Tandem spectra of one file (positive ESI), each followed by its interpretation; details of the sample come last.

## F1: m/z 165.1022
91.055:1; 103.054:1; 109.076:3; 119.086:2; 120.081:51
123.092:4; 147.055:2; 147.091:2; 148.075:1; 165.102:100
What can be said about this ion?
Ion C9H13N2O+, likely [M+H]+ of C9H12N2O; structure open. Retention time: 2.6 min.
Structure candidates for C9H12N2O [M+H]+, most likely first: NC(=O)C(N)Cc1ccccc1, p=36%; other, p=64%
Peak assignments: 165.102 C9H13N2O+ (precursor); 147.091 C9H11N2+; 123.092 C7H11N2+; 120.081 C8H10N+; 109.076 C6H9N2+

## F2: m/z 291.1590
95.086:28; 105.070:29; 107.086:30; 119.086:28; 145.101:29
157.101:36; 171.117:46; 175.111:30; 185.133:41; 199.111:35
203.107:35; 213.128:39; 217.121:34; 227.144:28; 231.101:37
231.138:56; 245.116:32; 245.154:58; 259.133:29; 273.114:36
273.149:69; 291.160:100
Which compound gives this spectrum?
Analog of parthenolide (C=C1C(=O)OC2C1CCC(C)=CCCC1(C)OC21); mass difference +42.0106, +C2H2O. Likely C17H22O4, observed as [M+H]+. The link is tentative. Retention time: 0.9 min.
Peak assignments: 291.160 C17H23O4+ (precursor); 273.149 C17H21O3+; 245.154 C16H21O2+; 231.138 C15H19O2+; 231.101 C14H15O3+; 227.144 C16H19O+; 217.121 C14H17O2+; 213.128 C15H17O+; 203.107 C13H15O2+; 199.111 C14H15O+; 185.133 C14H17+; 175.111 C12H15O+; 171.117 C13H15+; 157.101 C12H13+; 145.101 C11H13+; 119.086 C9H11+; 107.086 C8H11+; 105.070 C8H9+; 95.086 C7H11+

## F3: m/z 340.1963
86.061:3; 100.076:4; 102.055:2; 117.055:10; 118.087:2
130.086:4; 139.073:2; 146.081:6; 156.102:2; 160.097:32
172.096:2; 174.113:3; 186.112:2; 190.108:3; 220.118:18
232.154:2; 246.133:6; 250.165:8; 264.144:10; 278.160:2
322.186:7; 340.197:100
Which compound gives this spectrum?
Composition C14H30NO8+; not identified further. Retention time: 2.5 min.
Peak assignments: 340.197 C14H30NO8+ (precursor); 322.186 C14H28NO7+; 278.160 C12H24NO6+; 264.144 C11H22NO6+; 250.165 C11H24NO5+; 246.133 C11H20NO5+; 232.154 C11H22NO4+; 220.118 C9H18NO5+; 190.108 C8H16NO4+; 186.112 C9H16NO3+; 174.113 C8H16NO3+; 172.096 C8H14NO3+; 160.097 C7H14NO3+; 156.102 C8H14NO2+; 146.081 C6H12NO3+; 130.086 C6H12NO2+; 118.087 C5H12NO2+; 117.055 C5H9O3+; 102.055 C4H8NO2+; 100.076 C5H10NO+; 86.061 C4H8NO+

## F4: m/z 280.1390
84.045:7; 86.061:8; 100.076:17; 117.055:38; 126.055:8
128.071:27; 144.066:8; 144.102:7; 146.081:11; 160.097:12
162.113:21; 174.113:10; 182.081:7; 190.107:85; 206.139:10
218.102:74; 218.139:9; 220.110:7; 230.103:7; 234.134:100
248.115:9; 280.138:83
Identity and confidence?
Ion C11H22NO7+, likely [M+H]+ of C11H21NO7; structure open. Retention time: 1.5 min.
Peak assignments: 280.138 C11H22NO7+ (precursor); 234.134 C10H20NO5+; 230.103 C10H16NO5+; 218.139 C10H20NO4+; 218.102 C9H16NO5+; 206.139 C9H20NO4+; 190.107 C8H16NO4+; 182.081 C9H12NO3+; 174.113 C8H16NO3+; 162.113 C7H16NO3+; 160.097 C7H14NO3+; 146.081 C6H12NO3+; 144.102 C7H14NO2+; 144.066 C6H10NO3+; 128.071 C6H10NO2+; 126.055 C6H8NO2+; 117.055 C5H9O3+; 100.076 C5H10NO+; 86.061 C4H8NO+; 84.045 C4H6NO+

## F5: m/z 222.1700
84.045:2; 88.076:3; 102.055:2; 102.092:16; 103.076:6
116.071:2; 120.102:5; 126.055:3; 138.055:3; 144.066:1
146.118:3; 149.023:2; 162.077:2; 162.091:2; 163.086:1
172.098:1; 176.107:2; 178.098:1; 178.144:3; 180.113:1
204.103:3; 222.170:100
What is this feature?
Composition C10H24NO4+; not identified further. Retention time: 1.4 min.
Peak assignments: 222.170 C10H24NO4+ (precursor); 178.144 C8H20NO3+; 146.118 C7H16NO2+; 120.102 C5H14NO2+; 116.071 C5H10NO2+; 103.076 C5H11O2+; 102.092 C5H12NO+; 102.055 C4H8NO2+; 88.076 C4H10NO+; 84.045 C4H6NO+

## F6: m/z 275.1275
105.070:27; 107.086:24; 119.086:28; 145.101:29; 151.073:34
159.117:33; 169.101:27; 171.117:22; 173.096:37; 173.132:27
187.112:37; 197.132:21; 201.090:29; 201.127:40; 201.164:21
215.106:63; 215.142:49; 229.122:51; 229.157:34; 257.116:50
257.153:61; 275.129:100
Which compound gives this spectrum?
Composition C16H19O4+; not identified further. Retention time: 0.9 min.
Peak assignments: 275.129 C16H19O4+ (precursor); 229.122 C15H17O2+; 215.106 C14H15O2+; 201.127 C14H17O+; 201.090 C13H13O2+; 197.132 C15H17+; 187.112 C13H15O+; 173.132 C13H17+; 173.096 C12H13O+; 171.117 C13H15+; 169.101 C13H13+; 159.117 C12H15+; 145.101 C11H13+; 119.086 C9H11+; 107.086 C8H11+; 105.070 C8H9+

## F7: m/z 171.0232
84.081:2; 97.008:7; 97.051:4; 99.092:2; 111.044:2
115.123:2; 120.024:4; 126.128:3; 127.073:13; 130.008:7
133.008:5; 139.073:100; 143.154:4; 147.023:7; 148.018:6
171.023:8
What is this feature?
No annotation. Retention time: 1.8 min.

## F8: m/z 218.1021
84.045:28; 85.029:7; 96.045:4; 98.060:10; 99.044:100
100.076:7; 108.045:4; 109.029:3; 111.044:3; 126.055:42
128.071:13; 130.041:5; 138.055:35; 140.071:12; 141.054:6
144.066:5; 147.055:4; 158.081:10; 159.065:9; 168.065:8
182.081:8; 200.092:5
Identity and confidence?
Composition C9H16NO5+; not identified further. Retention time: 2.2 min.
Peak assignments: 200.092 C9H14NO4+; 182.081 C9H12NO3+; 168.065 C8H10NO3+; 159.065 C7H11O4+; 158.081 C7H12NO3+; 144.066 C6H10NO3+; 141.054 C7H9O3+; 140.071 C7H10NO2+; 138.055 C7H8NO2+; 128.071 C6H10NO2+; 126.055 C6H8NO2+; 100.076 C5H10NO+; 99.044 C5H7O2+; 98.060 C5H8NO+; 96.045 C5H6NO+; 85.029 C4H5O2+; 84.045 C4H6NO+

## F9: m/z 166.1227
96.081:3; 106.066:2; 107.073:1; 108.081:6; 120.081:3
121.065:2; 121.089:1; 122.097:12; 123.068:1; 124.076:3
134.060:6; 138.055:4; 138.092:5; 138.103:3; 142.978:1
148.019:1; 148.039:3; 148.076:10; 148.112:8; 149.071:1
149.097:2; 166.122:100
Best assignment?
Composition C10H16NO+; not identified further. Retention time: 1.8 min.
Peak assignments: 166.122 C10H16NO+ (precursor); 149.097 C10H13O+; 148.112 C10H14N+; 138.092 C8H12NO+; 124.076 C7H10NO+; 123.068 C7H9NO+•; 122.097 C8H12N+; 121.089 C8H11N+•; 121.065 C8H9O+; 120.081 C8H10N+; 108.081 C7H10N+; 107.073 C7H9N+•; 106.066 C7H8N+; 96.081 C6H10N+

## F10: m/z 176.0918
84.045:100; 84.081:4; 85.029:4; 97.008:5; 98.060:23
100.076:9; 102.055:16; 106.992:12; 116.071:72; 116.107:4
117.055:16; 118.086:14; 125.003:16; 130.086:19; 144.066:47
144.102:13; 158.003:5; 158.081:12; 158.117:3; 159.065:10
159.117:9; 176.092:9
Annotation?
Ion C7H14NO4+, likely [M+H]+ of C7H13NO4; structure open. Class: Carboxylic acids and derivatives. Retention time: 1.4 min.
Peak assignments: 176.092 C7H14NO4+ (precursor); 159.065 C7H11O4+; 158.081 C7H12NO3+; 144.066 C6H10NO3+; 130.086 C6H12NO2+; 118.086 C5H12NO2+; 117.055 C5H9O3+; 116.071 C5H10NO2+; 102.055 C4H8NO2+; 100.076 C5H10NO+; 98.060 C5H8NO+; 84.045 C4H6NO+

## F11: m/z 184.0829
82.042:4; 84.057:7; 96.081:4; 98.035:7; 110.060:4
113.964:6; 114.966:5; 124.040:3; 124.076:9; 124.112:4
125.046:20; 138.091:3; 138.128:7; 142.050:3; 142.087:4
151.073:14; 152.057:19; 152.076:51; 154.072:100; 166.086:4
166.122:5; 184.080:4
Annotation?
Composition C6H10N5O2+; not identified further. Retention time: 2.0 min.
Peak assignments: 154.072 C5H8N5O+; 152.057 C5H6N5O+; 125.046 C4H5N4O+; 98.035 C3H4N3O+

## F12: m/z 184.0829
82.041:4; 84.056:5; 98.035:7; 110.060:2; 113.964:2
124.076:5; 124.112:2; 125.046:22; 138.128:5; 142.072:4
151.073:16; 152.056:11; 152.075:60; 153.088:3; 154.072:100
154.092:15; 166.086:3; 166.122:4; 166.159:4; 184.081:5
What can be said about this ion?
Composition C6H10N5O2+; not identified further. Retention time: 2.5 min.
Peak assignments: 184.081 C6H10N5O2+ (precursor); 154.072 C5H8N5O+; 152.056 C5H6N5O+; 125.046 C4H5N4O+; 98.035 C3H4N3O+; 84.056 C3H6N3+

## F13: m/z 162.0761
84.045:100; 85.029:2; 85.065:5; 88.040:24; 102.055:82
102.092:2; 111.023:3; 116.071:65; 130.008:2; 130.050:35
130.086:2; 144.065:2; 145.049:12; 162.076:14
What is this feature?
Ion C6H12NO4+, likely [M+H]+ of C6H11NO4; structure open. Retention time: 1.5 min.
Peak assignments: 162.076 C6H12NO4+ (precursor); 145.049 C6H9O4+; 130.050 C5H8NO3+; 116.071 C5H10NO2+; 102.055 C4H8NO2+; 88.040 C3H6NO2+; 85.065 C5H9O+; 84.045 C4H6NO+

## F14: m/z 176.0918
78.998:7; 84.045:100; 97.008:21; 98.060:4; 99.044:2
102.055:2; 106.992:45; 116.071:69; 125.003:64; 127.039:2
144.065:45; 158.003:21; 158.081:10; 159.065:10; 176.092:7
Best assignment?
Ion C7H14NO4+, likely [M+H]+ of C7H13NO4; structure open. Class: Carboxylic acids and derivatives. Retention time: 1.9 min.
Structure candidates for C7H13NO4 [M+H]+, most likely first: dimethyl 2-aminopentanedioate, COC(=O)CCC(N)C(=O)OC, p=43%; Poly(gamma-ethyl L-glutamate), CCOC(=O)CCC(N)C(=O)O, p=4%; other, p=53%
Peak assignments: 176.092 C7H14NO4+ (precursor); 159.065 C7H11O4+; 158.081 C7H12NO3+; 144.065 C6H10NO3+; 116.071 C5H10NO2+; 98.060 C5H8NO+; 84.045 C4H6NO+

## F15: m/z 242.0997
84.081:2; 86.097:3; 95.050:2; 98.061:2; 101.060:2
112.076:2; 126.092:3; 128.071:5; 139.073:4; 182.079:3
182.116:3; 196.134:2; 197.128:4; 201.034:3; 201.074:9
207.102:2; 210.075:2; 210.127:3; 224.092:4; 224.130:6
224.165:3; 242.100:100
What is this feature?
Ion C9H17NNaO5+, likely [M+Na]+ of C9H17NO5; structure open. Class: Organooxygen compounds. Another ion of the same compound would help confirm this. Retention time: 2.0 min.
Peak assignments: 242.100 C9H17NNaO5+ (precursor); 201.074 C7H14NaO5+; 182.079 C7H13NNaO3+; 139.073 C6H12NaO2+; 128.071 C6H10NO2+; 126.092 C7H12NO+; 112.076 C6H10NO+; 101.060 C5H9O2+; 98.061 C5H8NO+; 95.050 C6H7O+; 86.097 C5H12N+; 84.081 C5H10N+

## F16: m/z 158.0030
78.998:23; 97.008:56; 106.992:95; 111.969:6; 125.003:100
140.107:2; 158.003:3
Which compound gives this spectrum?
No confident match or formula. Retention time: 1.2 min.

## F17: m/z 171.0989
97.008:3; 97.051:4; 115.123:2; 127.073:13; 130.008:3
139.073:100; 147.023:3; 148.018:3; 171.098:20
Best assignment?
Ion C5H11N6O+, likely [M+H]+ of C5H10N6O; structure open. Class: Triazines. Retention time: 1.6 min.
Structure candidates for C5H10N6O [M+H]+, most likely first: 2-N-(methoxymethyl)-1,3,5-triazine-2,4,6-triamine, COCNc1nc(N)nc(N)n1, p=46%; other, p=54%

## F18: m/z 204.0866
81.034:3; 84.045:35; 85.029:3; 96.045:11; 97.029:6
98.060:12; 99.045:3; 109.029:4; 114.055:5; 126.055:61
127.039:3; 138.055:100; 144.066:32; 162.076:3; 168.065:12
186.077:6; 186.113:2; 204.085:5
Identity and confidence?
Composition C8H14NO5+; not identified further. Class: Organooxygen compounds. May be an in-source fragment. Retention time: 1.6 min.
Peak assignments: 204.085 C8H14NO5+ (precursor); 186.077 C8H12NO4+; 168.065 C8H10NO3+; 144.066 C6H10NO3+; 138.055 C7H8NO2+; 126.055 C6H8NO2+; 114.055 C5H8NO2+; 98.060 C5H8NO+; 97.029 C5H5O2+; 96.045 C5H6NO+; 84.045 C4H6NO+

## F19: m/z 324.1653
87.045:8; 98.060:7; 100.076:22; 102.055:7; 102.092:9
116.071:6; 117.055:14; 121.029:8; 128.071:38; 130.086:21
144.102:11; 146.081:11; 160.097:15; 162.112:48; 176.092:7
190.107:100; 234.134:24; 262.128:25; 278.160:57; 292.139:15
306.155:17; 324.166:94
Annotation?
Ion C13H26NO8+, likely [M+H]+ of C13H25NO8; structure open. Class: Carboxylic acids and derivatives. Retention time: 1.4 min.
Peak assignments: 324.166 C13H26NO8+ (precursor); 306.155 C13H24NO7+; 292.139 C12H22NO7+; 278.160 C12H24NO6+; 262.128 C11H20NO6+; 234.134 C10H20NO5+; 190.107 C8H16NO4+; 176.092 C7H14NO4+; 162.112 C7H16NO3+; 160.097 C7H14NO3+; 146.081 C6H12NO3+; 144.102 C7H14NO2+; 130.086 C6H12NO2+; 128.071 C6H10NO2+; 121.029 C7H5O2+; 117.055 C5H9O3+; 116.071 C5H10NO2+; 102.092 C5H12NO+; 102.055 C4H8NO2+; 100.076 C5H10NO+; 98.060 C5H8NO+; 87.045 C4H7O2+

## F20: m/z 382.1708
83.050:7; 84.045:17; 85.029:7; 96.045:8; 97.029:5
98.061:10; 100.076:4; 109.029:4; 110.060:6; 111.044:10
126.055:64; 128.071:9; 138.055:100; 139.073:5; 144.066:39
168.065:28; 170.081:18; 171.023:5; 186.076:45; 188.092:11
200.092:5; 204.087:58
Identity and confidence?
Ion C15H28NO10+, likely [M+H]+ of C15H27NO10; structure open. Class: Organooxygen compounds. Retention time: 1.7 min.
Peak assignments: 204.087 C8H14NO5+; 200.092 C9H14NO4+; 188.092 C8H14NO4+; 186.076 C8H12NO4+; 170.081 C8H12NO3+; 168.065 C8H10NO3+; 144.066 C6H10NO3+; 138.055 C7H8NO2+; 128.071 C6H10NO2+; 126.055 C6H8NO2+; 111.044 C6H7O2+; 110.060 C6H8NO+; 109.029 C6H5O2+; 100.076 C5H10NO+; 98.061 C5H8NO+; 97.029 C5H5O2+; 96.045 C5H6NO+; 85.029 C4H5O2+; 84.045 C4H6NO+; 83.050 C5H7O+

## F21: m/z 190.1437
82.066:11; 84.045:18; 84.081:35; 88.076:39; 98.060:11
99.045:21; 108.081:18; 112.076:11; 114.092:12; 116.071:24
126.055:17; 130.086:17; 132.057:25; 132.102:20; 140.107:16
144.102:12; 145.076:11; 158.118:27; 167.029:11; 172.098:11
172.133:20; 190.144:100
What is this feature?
Ion C9H20NO3+, likely [M+H]+ of C9H19NO3; structure open. Retention time: 2.0 min.
Peak assignments: 190.144 C9H20NO3+ (precursor); 172.133 C9H18NO2+; 158.118 C8H16NO2+; 144.102 C7H14NO2+; 140.107 C8H14NO+; 132.102 C6H14NO2+; 130.086 C6H12NO2+; 116.071 C5H10NO2+; 114.092 C6H12NO+; 112.076 C6H10NO+; 108.081 C7H10N+; 99.045 C5H7O2+; 98.060 C5H8NO+; 88.076 C4H10NO+; 84.081 C5H10N+; 84.045 C4H6NO+; 82.066 C5H8N+

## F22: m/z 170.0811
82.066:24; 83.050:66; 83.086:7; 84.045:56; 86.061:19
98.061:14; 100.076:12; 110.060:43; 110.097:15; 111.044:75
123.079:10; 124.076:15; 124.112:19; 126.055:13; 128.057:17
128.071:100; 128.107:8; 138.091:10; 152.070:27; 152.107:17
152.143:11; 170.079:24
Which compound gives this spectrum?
Composition C8H12NO3+; not identified further. May be an in-source fragment. Retention time: 2.1 min.
Peak assignments: 170.079 C8H12NO3+ (precursor); 152.070 C8H10NO2+; 128.071 C6H10NO2+; 126.055 C6H8NO2+; 124.076 C7H10NO+; 111.044 C6H7O2+; 110.060 C6H8NO+; 100.076 C5H10NO+; 98.061 C5H8NO+; 86.061 C4H8NO+; 84.045 C4H6NO+; 83.086 C6H11+; 83.050 C5H7O+; 82.066 C5H8N+

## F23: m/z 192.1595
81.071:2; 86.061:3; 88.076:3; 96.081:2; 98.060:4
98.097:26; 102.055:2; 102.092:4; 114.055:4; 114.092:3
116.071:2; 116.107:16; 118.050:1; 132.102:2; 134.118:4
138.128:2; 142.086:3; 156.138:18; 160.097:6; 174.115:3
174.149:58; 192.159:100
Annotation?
Ion C9H22NO3+, likely [M+H]+ of C9H21NO3; structure open. Retention time: 1.6 min.
Structure candidates for C9H21NO3 [M+H]+, most likely first: Triisopropanolamine, CC(O)CN(CC(C)O)CC(C)O, p=13%; other, p=87%
Peak assignments: 192.159 C9H22NO3+ (precursor); 174.149 C9H20NO2+; 156.138 C9H18NO+; 134.118 C6H16NO2+; 116.107 C6H14NO+; 114.092 C6H12NO+; 102.092 C5H12NO+; 98.097 C6H12N+; 98.060 C5H8NO+; 88.076 C4H10NO+; 86.061 C4H8NO+; 81.071 C6H9+

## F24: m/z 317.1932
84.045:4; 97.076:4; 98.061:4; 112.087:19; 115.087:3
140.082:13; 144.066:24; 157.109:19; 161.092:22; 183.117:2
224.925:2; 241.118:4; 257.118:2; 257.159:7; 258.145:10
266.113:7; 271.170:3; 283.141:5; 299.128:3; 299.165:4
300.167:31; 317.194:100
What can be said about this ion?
Ion C12H25N6O4+, likely [M+H]+ of C12H24N6O4; structure open. Class: Carboxylic acids and derivatives. Retention time: 1.6 min.
Peak assignments: 317.194 C12H25N6O4+ (precursor); 300.167 C12H22N5O4+; 258.145 C11H20N3O4+; 161.092 C6H13N2O3+; 157.109 C6H13N4O+; 144.066 C6H10NO3+; 140.082 C6H10N3O+; 115.087 C5H11N2O+; 112.087 C5H10N3+; 98.061 C5H8NO+; 97.076 C5H9N2+; 84.045 C4H6NO+

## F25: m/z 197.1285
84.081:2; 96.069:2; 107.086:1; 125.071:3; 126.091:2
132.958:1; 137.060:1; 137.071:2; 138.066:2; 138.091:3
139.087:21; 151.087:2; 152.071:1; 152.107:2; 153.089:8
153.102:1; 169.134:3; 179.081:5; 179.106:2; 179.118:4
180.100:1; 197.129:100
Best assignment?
Composition C10H17N2O2+; not identified further. Retention time: 1.4 min.
Peak assignments: 197.129 C10H17N2O2+ (precursor); 179.118 C10H15N2O+; 169.134 C9H17N2O+; 153.102 C8H13N2O+; 152.107 C9H14NO+; 152.071 C8H10NO2+; 151.087 C8H11N2O+; 139.087 C7H11N2O+; 138.091 C8H12NO+; 137.071 C7H9N2O+; 137.060 C8H9O2+; 126.091 C7H12NO+; 125.071 C6H9N2O+; 107.086 C8H11+; 84.081 C5H10N+

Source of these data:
Source given for the study: environmental samples
MS platform: Q Exactive
Preparation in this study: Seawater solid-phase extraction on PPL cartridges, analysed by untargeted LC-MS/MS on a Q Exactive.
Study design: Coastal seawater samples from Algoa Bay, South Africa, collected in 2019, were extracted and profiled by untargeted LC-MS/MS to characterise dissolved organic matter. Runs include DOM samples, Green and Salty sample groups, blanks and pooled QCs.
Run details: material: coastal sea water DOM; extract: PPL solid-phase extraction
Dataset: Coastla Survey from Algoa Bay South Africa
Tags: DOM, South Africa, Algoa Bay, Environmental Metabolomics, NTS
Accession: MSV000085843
